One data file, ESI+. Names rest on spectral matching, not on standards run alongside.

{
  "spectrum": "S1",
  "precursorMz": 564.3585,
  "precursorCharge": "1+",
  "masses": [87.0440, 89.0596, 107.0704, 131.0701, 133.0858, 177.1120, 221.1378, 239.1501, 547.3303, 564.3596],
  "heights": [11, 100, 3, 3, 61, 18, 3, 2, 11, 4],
  "ann": ["C4H7O2+", "C4H9O2+", "", "C6H11O3+", "C6H13O3+", "C8H17O4+", "C10H21O5+", "", "C24H51O13+ loss of NH3", "C24H54NO13+ precursor"]
}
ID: C24H50O13, seen as [M+NH4]+. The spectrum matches dodecaethylene glycol, OCCOCCOCCOCCOCCOCCOCCOCCOCCOCCOCCOCCO (MSI level 2). Class: Organic oxygen compounds > Organooxygen compounds. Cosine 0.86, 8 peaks. Elutes at 3.4 min.

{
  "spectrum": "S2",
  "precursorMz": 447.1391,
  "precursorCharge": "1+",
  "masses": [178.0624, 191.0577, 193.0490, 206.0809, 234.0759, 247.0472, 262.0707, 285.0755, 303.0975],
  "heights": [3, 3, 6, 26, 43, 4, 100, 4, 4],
  "ann": ["", "", "C10H9O4+", "C11H12NO3+", "C12H12NO4+", "", "C13H12NO5+", "", "C15H15N2O5+"]
}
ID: [M+H]+ of Trichodermamide C (C21H22N2O9); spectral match. COc1ccc2cc(N(C)C(=O)C3=NOC4C(O)C=CC(O)C4(O)C3)c(=O)oc2c1OC. Class: Coumarins and derivatives. Elutes at 3.4 min.

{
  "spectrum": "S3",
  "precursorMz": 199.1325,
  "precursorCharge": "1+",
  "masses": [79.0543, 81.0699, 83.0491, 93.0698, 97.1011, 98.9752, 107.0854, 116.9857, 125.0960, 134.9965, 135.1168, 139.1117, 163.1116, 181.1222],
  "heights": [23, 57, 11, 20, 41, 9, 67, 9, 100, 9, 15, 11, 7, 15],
  "ann": ["C6H7+", "C6H9+", "C5H7O+", "C7H9+", "C7H13+", "", "C8H11+ loss of C3H8O3", "", "C8H13O+ loss of C3H6O2", "", "C10H15+ loss of CH2O2 + H2O", "C9H15O+ loss of C2H4O2", "C11H15O+ loss of 2 H2O", "C11H17O2+ loss of H2O"]
}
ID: Composition C11H19O3+; not identified further. (p = 1.00). Elutes at 3.5 min.

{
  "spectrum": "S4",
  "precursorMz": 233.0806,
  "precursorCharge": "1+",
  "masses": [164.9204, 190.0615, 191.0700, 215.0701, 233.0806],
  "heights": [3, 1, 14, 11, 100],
  "ann": ["", "", "C11H11O3+ loss of C2H2O", "C13H11O3+ loss of H2O", "C13H13O4+ precursor"]
}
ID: Ion C13H13O4+, likely [M+H]+ of C13H12O4; structure open. Likely class: Benzopyrans. (p = 0.97). Elutes at 3.5 min.

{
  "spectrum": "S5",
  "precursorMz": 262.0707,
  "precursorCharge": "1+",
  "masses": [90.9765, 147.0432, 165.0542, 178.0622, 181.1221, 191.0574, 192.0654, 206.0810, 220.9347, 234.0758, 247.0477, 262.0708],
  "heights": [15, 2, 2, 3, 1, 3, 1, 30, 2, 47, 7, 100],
  "ann": ["", "", "C9H9O3+ loss of C4H3NO2", "", "", "", "", "C11H12NO3+ loss of C2O2", "", "C12H12NO4+ loss of CO", "C12H9NO5+•", "C13H12NO5+ precursor"]
}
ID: Composition C13H12NO5+; not identified further. (p = 0.98). Elutes at 3.4 min.

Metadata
Instrument: Q Exactive
Sample: treatment: post-column ammonium acetate; material: NIH natural product standard mixture
Dataset: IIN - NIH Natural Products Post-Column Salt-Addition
Tags: NIH Natural Product Library, MS/MS, Salt Adducts, Ion Identity Networking
